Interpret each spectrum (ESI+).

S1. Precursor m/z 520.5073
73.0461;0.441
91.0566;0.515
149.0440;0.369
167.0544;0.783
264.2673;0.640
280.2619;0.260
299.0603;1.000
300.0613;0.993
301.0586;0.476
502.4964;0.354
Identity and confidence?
Head-group and chain ions give ceramide: Cer 18:1;O2/16:0, C34H67NO3, [M+H-H2O]+. Observed at 18.9 min.
Peak formulas, by exact mass: 264.2673 C18H34N+; 280.2619 C18H34NO+; 502.4964 C34H64NO+

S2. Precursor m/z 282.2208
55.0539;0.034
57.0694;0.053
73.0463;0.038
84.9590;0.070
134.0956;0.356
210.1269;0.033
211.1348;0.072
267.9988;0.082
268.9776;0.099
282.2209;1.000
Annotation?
Composition C20H28N+; not identified further. (p = 0.98). Observed at 18.9 min.
Possible structures for C20H27N [M+H]+ (probability): 0.11 N-phenyl-4-(2,4,4-trimethylpentan-2-yl)aniline, CC(C)(C)CC(C)(C)c1ccc(Nc2ccccc2)cc1; 0.04 DBDPA, CC(C)(C)c1ccc(Nc2ccc(C(C)(C)C)cc2)cc1; 0.85 not listed
Peak formulas, by exact mass: 55.0539 C4H7+; 57.0694 C4H9+; 134.0956 C9H12N+; 210.1269 C15H16N+; 211.1348 C15H17N+•; 282.2209 C20H28N+ (precursor)

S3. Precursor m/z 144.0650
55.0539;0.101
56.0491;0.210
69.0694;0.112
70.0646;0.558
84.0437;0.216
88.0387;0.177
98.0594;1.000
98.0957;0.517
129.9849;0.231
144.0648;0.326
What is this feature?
Composition C6H10NO3+; not identified further. (p = 0.95). Observed at 18.9 min.
Peak formulas, by exact mass: 55.0539 C4H7+; 56.0491 C3H6N+; 69.0694 C5H9+; 70.0646 C4H8N+; 84.0437 C4H6NO+; 88.0387 C3H6NO2+; 98.0594 C5H8NO+; 144.0648 C6H10NO3+ (precursor)

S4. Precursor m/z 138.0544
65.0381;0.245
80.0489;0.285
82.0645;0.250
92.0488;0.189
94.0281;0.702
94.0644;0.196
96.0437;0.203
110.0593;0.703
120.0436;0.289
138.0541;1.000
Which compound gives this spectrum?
Composition C7H8NO2+; not identified further. (p = 1.00). Observed at 18.9 min.
Peak formulas, by exact mass: 65.0381 C5H5+; 80.0489 C5H6N+; 82.0645 C5H8N+; 92.0488 C6H6N+; 94.0281 C5H4NO+; 94.0644 C6H8N+; 96.0437 C5H6NO+; 110.0593 C6H8NO+; 120.0436 C7H6NO+; 138.0541 C7H8NO2+ (precursor)

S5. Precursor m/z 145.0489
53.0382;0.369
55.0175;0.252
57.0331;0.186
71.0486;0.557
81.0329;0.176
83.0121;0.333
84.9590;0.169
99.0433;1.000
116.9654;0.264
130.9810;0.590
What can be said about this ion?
Composition C6H9O4+; not identified further. Possibly formed in the source. (p = 1.00). Observed at 18.9 min.
Peak formulas, by exact mass: 53.0382 C4H5+; 55.0175 C3H3O+; 57.0331 C3H5O+; 71.0486 C4H7O+; 81.0329 C5H5O+; 83.0121 C4H3O2+; 99.0433 C5H7O2+

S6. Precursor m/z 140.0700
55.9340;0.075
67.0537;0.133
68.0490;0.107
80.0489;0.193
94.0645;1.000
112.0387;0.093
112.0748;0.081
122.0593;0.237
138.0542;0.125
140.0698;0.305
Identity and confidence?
Composition C7H10NO2+; not identified further. (p = 1.00). Observed at 18.9 min.
Possible structures (probability): 0.07 deferiprone, Cc1c(O)c(=O)ccn1C as [M+H]+; 0.06 5-(hydroxymethyl)-1-methylpyrrole-2-carbaldehyde, Cn1c(C=O)ccc1CO as [M+H]+; 0.03 1,4-dimethylpyridin-1-ium-2,3-diol, Cc1cc[n+](C)c(O)c1O as [M+H]+; 0.84 not listed
Peak formulas, by exact mass: 67.0537 C5H7+; 68.0490 C4H6N+; 80.0489 C5H6N+; 94.0645 C6H8N+; 112.0387 C5H6NO2+; 112.0748 C6H10NO+; 122.0593 C7H8NO+; 140.0698 C7H10NO2+ (precursor)

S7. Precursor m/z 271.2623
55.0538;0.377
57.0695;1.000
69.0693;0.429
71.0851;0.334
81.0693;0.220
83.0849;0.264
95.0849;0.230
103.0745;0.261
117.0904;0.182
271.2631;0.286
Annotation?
C17H35O2+; most likely C17H34O2 as [M+H]+. No structure assigned. Class: Fatty Acyls. (p = 0.95). Observed at 18.9 min.
Possible structures for C17H34O2 [M+H]+ (probability): 0.37 Methyl hexadecanoate, CCCCCCCCCCCCCCCC(=O)OC; 0.63 not listed
Peak formulas, by exact mass: 55.0538 C4H7+; 57.0695 C4H9+; 69.0693 C5H9+; 71.0851 C5H11+; 81.0693 C6H9+; 83.0849 C6H11+; 95.0849 C7H11+; 103.0745 C5H11O2+; 117.0904 C6H13O2+; 271.2631 C17H35O2+ (precursor)

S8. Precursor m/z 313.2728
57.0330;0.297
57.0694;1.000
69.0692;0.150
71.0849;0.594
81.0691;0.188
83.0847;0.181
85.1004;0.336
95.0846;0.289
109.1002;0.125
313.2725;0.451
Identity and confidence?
Composition C19H37O3+; not identified further. Class: Glycerolipids. (p = 1.00). Observed at 18.9 min.
Peak formulas, by exact mass: 57.0330 C3H5O+; 57.0694 C4H9+; 69.0692 C5H9+; 71.0849 C5H11+; 81.0691 C6H9+; 83.0847 C6H11+; 85.1004 C6H13+; 95.0846 C7H11+; 109.1002 C8H13+; 313.2725 C19H37O3+ (precursor)

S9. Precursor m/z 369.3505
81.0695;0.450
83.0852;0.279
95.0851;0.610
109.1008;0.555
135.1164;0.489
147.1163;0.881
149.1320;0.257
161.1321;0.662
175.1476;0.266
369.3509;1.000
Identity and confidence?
Composition C27H45+; not identified further. Class: Steroids and steroid derivatives. (p = 1.00). Observed at 19.0 min.
Possible structures (probability): 0.18 Cholestan-3-One, CC(C)CCCC(C)C1CCC2C3CCC4CC(=O)CCC4(C)C3CCC12C as [M+H-H2O]+; 0.07 5-beta-cholestan-3-beta,6-beta-diol, CC(C)CCCC(C)C1CCC2C3CC(O)C4CC(O)CCC4(C)C3CCC12C as [M+H-2H2O]+; 0.06 5beta-cholestane-3alpha,7alpha-diol, CC(C)CCCC(C)C1CCC2C3C(O)CC4CC(O)CCC4(C)C3CCC12C as [M+H-2H2O]+; 0.06 5alpha-Hydroxycholesterol, CC(C)CCCC(C)C1CCC2C3CCC4(O)CC(O)CCC4(C)C3CCC12C as [M+H-2H2O]+; 0.05 CC(C)CCCC(C)C1CCC2C3CCC4CC(O)CC(O)C4(C)C3CCC12C as [M+H-2H2O]+; 0.58 not listed
Peak formulas, by exact mass: 81.0695 C6H9+; 83.0852 C6H11+; 95.0851 C7H11+; 109.1008 C8H13+; 135.1164 C10H15+; 147.1163 C11H15+; 149.1320 C11H17+; 161.1321 C12H17+; 175.1476 C13H19+; 369.3509 C27H45+ (precursor)

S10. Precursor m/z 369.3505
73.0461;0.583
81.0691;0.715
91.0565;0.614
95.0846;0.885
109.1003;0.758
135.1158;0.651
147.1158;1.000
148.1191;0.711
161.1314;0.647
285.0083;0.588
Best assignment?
Composition C27H45+; not identified further. Class: Steroids and steroid derivatives. (p = 0.98). Observed at 19.0 min.
Peak formulas, by exact mass: 81.0691 C6H9+; 95.0846 C7H11+; 109.1003 C8H13+; 135.1158 C10H15+; 147.1158 C11H15+; 161.1314 C12H17+

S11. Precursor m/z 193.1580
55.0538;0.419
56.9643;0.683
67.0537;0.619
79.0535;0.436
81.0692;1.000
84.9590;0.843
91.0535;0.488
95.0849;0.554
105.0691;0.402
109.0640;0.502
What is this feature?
Composition C13H21O+; not identified further. (p = 1.00). Observed at 19.0 min.
Peak formulas, by exact mass: 55.0538 C4H7+; 67.0537 C5H7+; 79.0535 C6H7+; 81.0692 C6H9+; 91.0535 C7H7+; 95.0849 C7H11+; 105.0691 C8H9+; 109.0640 C7H9O+

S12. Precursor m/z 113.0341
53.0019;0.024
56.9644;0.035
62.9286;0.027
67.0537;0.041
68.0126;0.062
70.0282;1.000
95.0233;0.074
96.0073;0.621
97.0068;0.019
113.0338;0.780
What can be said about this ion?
C4H5N2O2+; most likely C4H4N2O2 as [M+H]+. No structure assigned. Class: Diazines. (p = 0.98). Observed at 19.0 min.
Possible structures for C4H4N2O2 [M+H]+ (probability): 0.39 Uracil, O=c1cc[nH]c(=O)[nH]1; 0.61 not listed
Peak formulas, by exact mass: 68.0126 C3H2NO+; 70.0282 C3H4NO+; 95.0233 C4H3N2O+; 96.0073 C4H2NO2+; 113.0338 C4H5N2O2+ (precursor)

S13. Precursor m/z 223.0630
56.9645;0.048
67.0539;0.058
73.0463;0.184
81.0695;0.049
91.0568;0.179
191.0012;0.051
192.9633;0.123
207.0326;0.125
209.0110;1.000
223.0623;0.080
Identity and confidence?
Not annotated. Observed at 19.0 min.

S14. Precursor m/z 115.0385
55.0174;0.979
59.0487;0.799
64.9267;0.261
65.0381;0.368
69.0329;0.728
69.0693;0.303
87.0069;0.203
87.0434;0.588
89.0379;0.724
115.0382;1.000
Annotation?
Composition C5H7O3+; not identified further. Possibly formed in the source. (p = 0.98). Observed at 19.0 min.
Peak formulas, by exact mass: 55.0174 C3H3O+; 59.0487 C3H7O+; 69.0329 C4H5O+; 87.0069 C3H3O3+; 87.0434 C4H7O2+; 115.0382 C5H7O3+ (precursor)

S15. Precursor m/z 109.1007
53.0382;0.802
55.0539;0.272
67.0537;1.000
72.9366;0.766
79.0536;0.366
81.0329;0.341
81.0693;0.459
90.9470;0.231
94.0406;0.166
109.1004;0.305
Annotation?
Composition C8H13+; not identified further. Possibly formed in the source. (p = 0.99). Observed at 19.0 min.
Peak formulas, by exact mass: 53.0382 C4H5+; 55.0539 C4H7+; 67.0537 C5H7+; 79.0536 C6H7+; 81.0693 C6H9+; 109.1004 C8H13+ (precursor)

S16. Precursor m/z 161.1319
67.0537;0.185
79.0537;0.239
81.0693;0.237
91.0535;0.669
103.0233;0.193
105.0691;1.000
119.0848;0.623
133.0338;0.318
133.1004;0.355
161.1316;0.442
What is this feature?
Composition C12H17+; not identified further. (p = 0.99). Observed at 19.0 min.
Possible structures for C12H18O [M+H-H2O]+ (probability): 0.19 1-ethenyl-2-methyl-5-prop-1-en-2-ylcyclohex-2-en-1-ol, C=CC1(O)CC(C(=C)C)CC=C1C; 0.81 not listed
Peak formulas, by exact mass: 67.0537 C5H7+; 79.0537 C6H7+; 81.0693 C6H9+; 91.0535 C7H7+; 105.0691 C8H9+; 119.0848 C9H11+; 133.1004 C10H13+; 161.1316 C12H17+ (precursor)

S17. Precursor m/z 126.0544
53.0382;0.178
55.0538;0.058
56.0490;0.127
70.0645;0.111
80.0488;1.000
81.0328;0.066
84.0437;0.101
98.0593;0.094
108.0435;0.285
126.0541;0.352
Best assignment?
Composition C6H8NO2+; not identified further. (p = 1.00). Observed at 19.0 min.
Peak formulas, by exact mass: 53.0382 C4H5+; 55.0538 C4H7+; 56.0490 C3H6N+; 70.0645 C4H8N+; 80.0488 C5H6N+; 81.0328 C5H5O+; 84.0437 C4H6NO+; 98.0593 C5H8NO+; 108.0435 C6H6NO+; 126.0541 C6H8NO2+ (precursor)

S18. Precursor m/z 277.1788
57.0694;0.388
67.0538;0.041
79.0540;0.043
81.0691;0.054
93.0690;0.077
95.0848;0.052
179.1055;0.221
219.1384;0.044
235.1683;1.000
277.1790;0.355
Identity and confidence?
Composition C17H25O3+; not identified further. (p = 1.00). Observed at 19.0 min.
Peak formulas, by exact mass: 57.0694 C4H9+; 67.0538 C5H7+; 79.0540 C6H7+; 81.0691 C6H9+; 93.0690 C7H9+; 95.0848 C7H11+; 179.1055 C11H15O2+; 235.1683 C15H23O2+; 277.1790 C17H25O3+ (precursor)

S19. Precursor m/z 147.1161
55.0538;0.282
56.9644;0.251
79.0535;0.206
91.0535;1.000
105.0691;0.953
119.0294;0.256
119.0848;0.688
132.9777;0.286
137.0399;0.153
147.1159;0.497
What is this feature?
Composition C11H15+; not identified further. (p = 0.99). Observed at 19.0 min.
Peak formulas, by exact mass: 55.0538 C4H7+; 79.0535 C6H7+; 91.0535 C7H7+; 105.0691 C8H9+; 119.0848 C9H11+; 147.1159 C11H15+ (precursor)

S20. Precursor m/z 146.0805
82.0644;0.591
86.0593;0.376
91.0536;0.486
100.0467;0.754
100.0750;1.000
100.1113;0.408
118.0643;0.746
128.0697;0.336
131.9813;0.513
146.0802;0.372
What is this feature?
Composition C6H12NO3+; not identified further. This ion alone may not settle the call. (p = 0.97). Observed at 19.0 min.
Peak formulas, by exact mass: 82.0644 C5H8N+; 86.0593 C4H8NO+; 100.0750 C5H10NO+; 128.0697 C6H10NO2+; 146.0802 C6H12NO3+ (precursor)

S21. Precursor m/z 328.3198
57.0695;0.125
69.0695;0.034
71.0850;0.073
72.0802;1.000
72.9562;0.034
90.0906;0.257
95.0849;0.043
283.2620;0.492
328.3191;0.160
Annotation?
C20H42NO2+; most likely C20H41NO2 as [M+H]+. No structure assigned. Class: Fatty Acyls. (p = 0.96). Observed at 19.0 min.
Possible structures for C20H41NO2 [M+H]+ (probability): 0.16 2-(dimethylamino)ethyl hexadecanoate, CCCCCCCCCCCCCCCC(=O)OCCN(C)C; 0.09 1-(dimethylamino)ethyl hexadecanoate, CCCCCCCCCCCCCCCC(=O)OC(C)N(C)C; 0.75 not listed
Peak formulas, by exact mass: 57.0695 C4H9+; 71.0850 C5H11+; 72.0802 C4H10N+; 90.0906 C4H12NO+; 95.0849 C7H11+; 283.2620 C18H35O2+; 328.3191 C20H42NO2+ (precursor)

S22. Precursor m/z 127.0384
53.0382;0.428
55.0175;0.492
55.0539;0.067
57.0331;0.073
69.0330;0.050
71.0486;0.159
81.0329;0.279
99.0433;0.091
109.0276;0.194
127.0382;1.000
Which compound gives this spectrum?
Composition C6H7O3+; not identified further. (p = 0.99). Observed at 19.0 min.
Peak formulas, by exact mass: 53.0382 C4H5+; 55.0175 C3H3O+; 55.0539 C4H7+; 57.0331 C3H5O+; 69.0330 C4H5O+; 71.0486 C4H7O+; 81.0329 C5H5O+; 99.0433 C5H7O2+; 109.0276 C6H5O2+; 127.0382 C6H7O3+ (precursor)

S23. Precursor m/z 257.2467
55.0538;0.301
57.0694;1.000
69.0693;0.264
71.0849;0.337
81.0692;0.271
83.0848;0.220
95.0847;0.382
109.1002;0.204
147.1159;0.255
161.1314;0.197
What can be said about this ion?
Composition C16H33O2+; not identified further. (p = 1.00). Observed at 19.0 min.
Possible structures for C16H32O2 [M+H]+ (probability): 0.07 Palmitic acid, CCCCCCCCCCCCCCCC(=O)O; 0.93 not listed
Peak formulas, by exact mass: 55.0538 C4H7+; 57.0694 C4H9+; 69.0693 C5H9+; 71.0849 C5H11+; 81.0692 C6H9+; 83.0848 C6H11+; 95.0847 C7H11+; 109.1002 C8H13+

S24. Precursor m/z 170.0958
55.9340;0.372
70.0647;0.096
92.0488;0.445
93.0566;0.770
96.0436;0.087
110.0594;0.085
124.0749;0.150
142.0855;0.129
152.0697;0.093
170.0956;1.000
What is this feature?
Composition C12H12N+; not identified further. Class: Benzene and substituted derivatives. (p = 1.00). Observed at 19.0 min.
Peak formulas, by exact mass: 70.0647 C4H8N+; 92.0488 C6H6N+; 93.0566 C6H7N+•; 170.0956 C12H12N+ (precursor)

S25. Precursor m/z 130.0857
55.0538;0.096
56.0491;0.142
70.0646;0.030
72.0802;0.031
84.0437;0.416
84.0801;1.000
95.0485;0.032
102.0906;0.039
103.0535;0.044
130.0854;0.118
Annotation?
Composition C6H12NO2+; not identified further. (p = 1.00). Observed at 19.0 min.
Peak formulas, by exact mass: 55.0538 C4H7+; 56.0491 C3H6N+; 84.0437 C4H6NO+; 84.0801 C5H10N+; 130.0854 C6H12NO2+ (precursor)

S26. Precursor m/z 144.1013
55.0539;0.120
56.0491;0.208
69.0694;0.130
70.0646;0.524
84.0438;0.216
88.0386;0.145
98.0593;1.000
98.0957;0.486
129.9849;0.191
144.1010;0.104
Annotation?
Composition C7H14NO2+; not identified further. Possibly formed in the source. (p = 0.99). Observed at 19.0 min.
Peak formulas, by exact mass: 55.0539 C4H7+; 56.0491 C3H6N+; 69.0694 C5H9+; 70.0646 C4H8N+; 84.0438 C4H6NO+; 88.0386 C3H6NO2+; 98.0593 C5H8NO+; 98.0957 C6H12N+; 144.1010 C7H14NO2+ (precursor)

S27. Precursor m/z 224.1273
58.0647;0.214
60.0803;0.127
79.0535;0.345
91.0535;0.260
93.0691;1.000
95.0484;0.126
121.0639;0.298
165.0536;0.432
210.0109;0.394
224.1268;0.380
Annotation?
Composition C12H18NO3+; not identified further. (p = 1.00). Observed at 19.0 min.
Possible structures for C12H18NO3 [M]+ (probability): 0.10 tyrosine betaine, C[N+](C)(C)C(Cc1ccc(O)cc1)C(=O)O; 0.05 C[N+](C)(C)CC(OC(=O)O)c1ccccc1 (in silico); 0.85 not listed
Peak formulas, by exact mass: 58.0647 C3H8N+; 60.0803 C3H10N+; 79.0535 C6H7+; 91.0535 C7H7+; 93.0691 C7H9+; 95.0484 C6H7O+; 121.0639 C8H9O+; 165.0536 C9H9O3+; 224.1268 C12H18NO3+ (precursor)

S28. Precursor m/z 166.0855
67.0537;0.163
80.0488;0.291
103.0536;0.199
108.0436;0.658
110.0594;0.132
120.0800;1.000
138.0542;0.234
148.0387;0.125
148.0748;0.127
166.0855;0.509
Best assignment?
Composition C9H12NO2+; not identified further. (p = 0.99). Observed at 19.1 min.
Peak formulas, by exact mass: 67.0537 C5H7+; 80.0488 C5H6N+; 103.0536 C8H7+; 108.0436 C6H6NO+; 110.0594 C6H8NO+; 120.0800 C8H10N+; 138.0542 C7H8NO2+; 148.0748 C9H10NO+; 166.0855 C9H12NO2+ (precursor)

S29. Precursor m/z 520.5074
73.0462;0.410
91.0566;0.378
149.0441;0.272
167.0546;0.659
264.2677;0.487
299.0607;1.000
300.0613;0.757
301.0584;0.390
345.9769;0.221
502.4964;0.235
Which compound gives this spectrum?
Fragments are those of a ceramide. Mass fits Cer 18:1;O2/16:0, C34H67NO3, as [M+H-H2O]+. Double-bond positions are not determined. Observed at 19.1 min.
Peak formulas, by exact mass: 264.2677 C18H34N+; 502.4964 C34H64NO+

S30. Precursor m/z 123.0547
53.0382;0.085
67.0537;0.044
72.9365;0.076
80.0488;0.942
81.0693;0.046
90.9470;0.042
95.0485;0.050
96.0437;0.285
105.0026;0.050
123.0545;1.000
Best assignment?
Putatively Nicotinamide (C6H6N2O, [M+H]+): NC(=O)c1cccnc1 Ambiguous: Isonicotinamide (NC(=O)c1ccncc1) fits too. Compound class: Pyridines and derivatives. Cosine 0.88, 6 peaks. Observed at 19.1 min.
Peak formulas, by exact mass: 53.0382 C4H5+; 80.0488 C5H6N+; 96.0437 C5H6NO+; 123.0545 C6H7N2O+ (precursor)

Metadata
Organism or sample type: Homo sapiens
Acquired on: Orbitrap Fusion Lumos
Group: suite 3 material C
Extract: cold ethanol protein precipitation
Material: plasma (NIST RM 8231 suite)
Method: C18 HSS T3, positive mode
Study: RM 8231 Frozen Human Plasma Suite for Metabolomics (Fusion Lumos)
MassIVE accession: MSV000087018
